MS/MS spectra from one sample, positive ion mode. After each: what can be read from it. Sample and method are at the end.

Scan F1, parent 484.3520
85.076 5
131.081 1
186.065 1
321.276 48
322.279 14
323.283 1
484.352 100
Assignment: No annotation. Elutes at 343 s.

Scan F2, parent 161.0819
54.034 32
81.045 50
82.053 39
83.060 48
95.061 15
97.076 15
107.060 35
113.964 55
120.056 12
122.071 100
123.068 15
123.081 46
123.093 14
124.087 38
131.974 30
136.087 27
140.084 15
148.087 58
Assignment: The ion is C8H9N4+. Elutes at 334 s.

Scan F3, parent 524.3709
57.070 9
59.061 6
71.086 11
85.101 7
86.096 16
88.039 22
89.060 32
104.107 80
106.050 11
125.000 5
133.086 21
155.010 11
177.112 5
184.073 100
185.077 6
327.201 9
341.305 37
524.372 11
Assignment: lysophosphatidylcholine; LPC 18:0; C26H54NO7P; [M+H]+. Branching and the place of the chain on the backbone are not determined. Elutes at 335 s.

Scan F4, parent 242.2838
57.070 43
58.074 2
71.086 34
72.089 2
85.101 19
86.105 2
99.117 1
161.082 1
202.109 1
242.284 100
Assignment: The ion is C16H36N+. Class: Organonitrogen compounds. Elutes at 334 s.

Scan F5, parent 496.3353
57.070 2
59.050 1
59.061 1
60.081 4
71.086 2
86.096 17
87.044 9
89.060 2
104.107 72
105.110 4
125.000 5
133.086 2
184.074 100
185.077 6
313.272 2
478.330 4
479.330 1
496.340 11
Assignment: LPC 16:0, C24H50NO7P, [M+H]+ (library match). The spectrum gives chain length, not branching or attachment site. Class: lysophosphatidylcholine. Elutes at 340 s.

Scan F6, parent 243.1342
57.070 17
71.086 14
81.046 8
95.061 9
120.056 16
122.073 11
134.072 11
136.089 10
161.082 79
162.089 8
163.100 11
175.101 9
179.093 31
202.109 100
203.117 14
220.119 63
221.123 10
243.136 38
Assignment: The ion is C12H15N6+. This ion alone may not settle the call. Elutes at 359 s.

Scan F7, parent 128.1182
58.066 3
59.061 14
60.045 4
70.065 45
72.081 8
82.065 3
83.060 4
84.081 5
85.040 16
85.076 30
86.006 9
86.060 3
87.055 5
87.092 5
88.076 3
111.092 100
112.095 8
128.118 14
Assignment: The ion is C6H14N3+. Elutes at 332 s.
Ranked candidates for C6H13N3 [M+H]+: 2-(2-methyl-4,5-dihydroimidazol-1-yl)ethanamine, CC1=NCCN1CCN (0.10) | something else (0.90)

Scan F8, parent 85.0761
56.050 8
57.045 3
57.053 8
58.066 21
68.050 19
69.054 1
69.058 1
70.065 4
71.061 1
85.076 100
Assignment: The ion is C4H9N2+. Elutes at 346 s.

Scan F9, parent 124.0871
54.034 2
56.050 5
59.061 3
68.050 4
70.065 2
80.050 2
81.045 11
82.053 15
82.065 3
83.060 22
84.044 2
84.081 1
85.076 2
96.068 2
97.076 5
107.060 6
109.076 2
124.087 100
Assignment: The ion is C6H10N3+. Elutes at 341 s.

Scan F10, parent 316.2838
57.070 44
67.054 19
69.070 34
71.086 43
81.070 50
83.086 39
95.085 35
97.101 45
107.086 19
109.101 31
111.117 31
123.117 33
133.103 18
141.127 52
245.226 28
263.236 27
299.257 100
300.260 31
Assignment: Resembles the [M+NH4]+ spectrum of Neodihydroprotolichesterinic acid (CC1C(=O)OC(CCCCCCCCCC(C)(C)C)C1C(=O)O, m/z 344.2795); the precursor differs by -CO. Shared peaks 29, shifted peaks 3. So [M+NH4]+ of C18H34O3. The link is tentative. Elutes at 332 s.

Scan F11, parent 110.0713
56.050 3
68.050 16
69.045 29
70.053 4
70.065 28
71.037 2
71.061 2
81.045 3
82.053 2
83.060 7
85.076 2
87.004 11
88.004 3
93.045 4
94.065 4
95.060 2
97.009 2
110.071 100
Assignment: The ion is C5H8N3+. Elutes at 349 s.

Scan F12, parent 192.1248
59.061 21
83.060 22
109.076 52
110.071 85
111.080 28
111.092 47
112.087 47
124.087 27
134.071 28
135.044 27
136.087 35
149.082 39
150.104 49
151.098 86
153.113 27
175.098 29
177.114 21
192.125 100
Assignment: The ion is C9H14N5+. Elutes at 340 s.

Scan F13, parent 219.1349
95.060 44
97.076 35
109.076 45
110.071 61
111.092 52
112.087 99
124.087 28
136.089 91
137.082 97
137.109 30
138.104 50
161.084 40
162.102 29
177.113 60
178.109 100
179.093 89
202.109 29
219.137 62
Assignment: The ion is C10H15N6+. Elutes at 361 s.

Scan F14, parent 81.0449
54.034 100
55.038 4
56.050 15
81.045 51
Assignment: Likely formula C4H4N2 ([M+H]+, ion C4H5N2+). Elutes at 347 s.
Ranked candidates for C4H4N2 [M+H]+: Pyrimidine, c1cncnc1 (0.30) | Pyrazine, c1cnccn1 (0.25) | Pyridazine, c1ccnnc1 (0.06) | something else (0.39)

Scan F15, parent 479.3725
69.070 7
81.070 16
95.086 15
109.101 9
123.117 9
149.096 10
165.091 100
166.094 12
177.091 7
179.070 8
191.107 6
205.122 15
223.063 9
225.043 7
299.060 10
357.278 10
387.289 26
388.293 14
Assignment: Likely formula C29H50O5 ([M+H]+, ion C29H51O5+). Class: Prenol lipids. Elutes at 333 s.
Ranked candidates for C29H50O5 [M+H]+: Cc1c(C)c2c(c(C)c1O)CCC(C)(CCCC(C)CCCC(C)(O)CCC(O)C(C)(C)O)O2 (0.30) | CCC(O)C(O)CCC(C)(O)CCCC(C)CCCC1(C)CCc2c(C)c(O)c(C)c(C)c2O1 (0.06) | Cc1c(C)c2c(c(C)c1O)CCC(C)(CCCC(CO)CCCC(CO)CCCC(C)CO)O2 (0.05) | something else (0.59)

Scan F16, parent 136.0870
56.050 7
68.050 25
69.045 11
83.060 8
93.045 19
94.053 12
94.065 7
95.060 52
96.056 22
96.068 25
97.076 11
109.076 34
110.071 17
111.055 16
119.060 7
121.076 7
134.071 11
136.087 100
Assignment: The ion is C7H10N3+. Elutes at 334 s.

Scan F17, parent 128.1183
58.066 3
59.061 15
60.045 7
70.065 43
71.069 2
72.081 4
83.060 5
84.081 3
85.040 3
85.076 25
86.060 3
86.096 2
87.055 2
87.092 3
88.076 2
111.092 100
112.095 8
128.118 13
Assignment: The ion is C6H14N3+. Elutes at 353 s.
Ranked candidates for C6H13N3 [M+H]+: 2-(2-methyl-4,5-dihydroimidazol-1-yl)ethanamine, CC1=NCCN1CCN (0.10) | something else (0.90)

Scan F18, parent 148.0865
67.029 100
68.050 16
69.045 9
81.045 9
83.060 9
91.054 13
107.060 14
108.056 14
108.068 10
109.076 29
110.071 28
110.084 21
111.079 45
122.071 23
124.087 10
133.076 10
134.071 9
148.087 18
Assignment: The ion is C8H10N3+. Elutes at 336 s.

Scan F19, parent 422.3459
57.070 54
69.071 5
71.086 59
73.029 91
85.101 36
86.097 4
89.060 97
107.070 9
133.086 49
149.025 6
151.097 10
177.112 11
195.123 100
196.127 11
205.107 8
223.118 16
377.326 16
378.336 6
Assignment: Likely formula C22H44O6 ([M+NH4]+, ion C22H48NO6+). Class: Carboxylic acids and derivatives. Elutes at 344 s.
Ranked candidates for C22H44O6 [M+NH4]+: CCCCCCCCCCCCCOCCOCCOCCOCCOC=O (in silico) (0.20) | something else (0.80)

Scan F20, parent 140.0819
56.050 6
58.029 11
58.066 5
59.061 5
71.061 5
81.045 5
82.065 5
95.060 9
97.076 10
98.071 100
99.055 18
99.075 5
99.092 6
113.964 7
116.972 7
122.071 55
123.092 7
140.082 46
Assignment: The ion is C6H10N3O+. Elutes at 357 s.

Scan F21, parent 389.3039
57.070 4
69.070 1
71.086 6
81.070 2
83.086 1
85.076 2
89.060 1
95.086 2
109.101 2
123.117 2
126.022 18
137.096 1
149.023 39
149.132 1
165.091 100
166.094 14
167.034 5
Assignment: Likely formula C25H40O3 ([M+H]+, ion C25H41O3+). Class: Benzopyrans. Elutes at 345 s.
Ranked candidates for C25H40O3 [M+H]+: CC(=O)C(C)CCCC(C)CCCC1(C)CCc2c(C)c(O)c(C)c(C)c2O1 (0.45) | CCCCCCCCCCC1(C)CCc2c(C)c(OC(C)=O)c(C)c(C)c2O1 (0.04) | Cc1c(C)c2c(c(C)c1O)CCC(C)(CCCC(C)CCCC(C)CC=O)O2 (in silico) (0.03) | something else (0.48)

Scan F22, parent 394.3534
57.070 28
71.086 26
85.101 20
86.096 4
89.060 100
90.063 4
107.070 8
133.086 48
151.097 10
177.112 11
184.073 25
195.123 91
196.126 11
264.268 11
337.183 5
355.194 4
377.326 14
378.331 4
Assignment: Likely formula C21H44O5 ([M+NH4]+, ion C21H48NO5+). Class: Organooxygen compounds. Elutes at 337 s.
Ranked candidates for C21H44O5 [M+NH4]+: 2-[2-[2-(2-tridecoxyethoxy)ethoxy]ethoxy]ethanol, CCCCCCCCCCCCCOCCOCCOCCOCCO (0.30) | 2-[2-[2-[2-(11-methyldodecoxy)ethoxy]ethoxy]ethoxy]ethanol, CC(C)CCCCCCCCCCOCCOCCOCCOCCO (0.05) | something else (0.65)

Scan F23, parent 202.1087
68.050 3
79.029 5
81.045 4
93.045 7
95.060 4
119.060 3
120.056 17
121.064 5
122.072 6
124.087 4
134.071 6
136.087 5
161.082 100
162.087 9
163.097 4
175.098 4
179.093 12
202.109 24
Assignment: The ion is C10H12N5+. Elutes at 355 s.

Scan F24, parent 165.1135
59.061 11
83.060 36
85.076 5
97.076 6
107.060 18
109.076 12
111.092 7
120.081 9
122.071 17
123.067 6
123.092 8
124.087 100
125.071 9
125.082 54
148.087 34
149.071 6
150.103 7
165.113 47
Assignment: The ion is C8H13N4+. Elutes at 335 s.

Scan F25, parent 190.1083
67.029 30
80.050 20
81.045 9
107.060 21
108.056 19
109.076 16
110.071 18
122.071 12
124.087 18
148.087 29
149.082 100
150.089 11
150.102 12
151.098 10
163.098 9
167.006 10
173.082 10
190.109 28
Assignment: The ion is C9H12N5+. Elutes at 355 s.

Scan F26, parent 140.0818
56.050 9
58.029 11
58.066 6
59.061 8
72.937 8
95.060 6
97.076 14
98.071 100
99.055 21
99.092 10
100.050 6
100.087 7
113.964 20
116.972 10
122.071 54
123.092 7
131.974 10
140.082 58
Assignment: The ion is C6H10N3O+. Elutes at 336 s.

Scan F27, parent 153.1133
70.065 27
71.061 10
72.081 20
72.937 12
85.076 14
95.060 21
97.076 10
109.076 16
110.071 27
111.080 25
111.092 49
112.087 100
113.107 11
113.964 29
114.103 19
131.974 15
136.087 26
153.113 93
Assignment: The ion is C7H13N4+. Elutes at 333 s.

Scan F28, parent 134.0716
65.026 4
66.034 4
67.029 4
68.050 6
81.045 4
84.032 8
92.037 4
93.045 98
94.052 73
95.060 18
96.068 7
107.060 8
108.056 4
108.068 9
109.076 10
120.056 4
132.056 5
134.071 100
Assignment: The ion is C7H8N3+. Elutes at 353 s.

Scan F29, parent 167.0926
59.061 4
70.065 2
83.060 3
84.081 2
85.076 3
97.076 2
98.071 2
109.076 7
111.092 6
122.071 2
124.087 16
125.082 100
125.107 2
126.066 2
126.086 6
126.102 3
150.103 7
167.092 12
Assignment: Likely formula C7H10N4O ([M+H]+, ion C7H11N4O+). Class: Organonitrogen compounds. Elutes at 349 s.
Ranked candidates for C7H10N4O [M+H]+: CC(=O)Nc1nc(C)nc(C)n1 (in silico) (0.06) | CC(=O)Nc1nnc(C)c(C)n1 (in silico) (0.05) | N-[6-(methylamino)pyrimidin-4-yl]acetamide, CNc1cc(NC(C)=O)ncn1 (0.04) | something else (0.85)

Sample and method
Species: Mus musculus
Instrument: Q-Exactive
Preparation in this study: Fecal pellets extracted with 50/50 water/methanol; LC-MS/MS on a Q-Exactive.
Dose: 8 weeks
Genotype: LDLR knockout
Medium: high-fat diet
Extract: 50/50 water/methanol
Time: collection 9
Setting: On counter
Latitude and longitude as deposited: 32.84 N, 117.26 W
Treatment: room air control
Cage: 3
Material: feces
Project: Mouse Fecal Metabolites
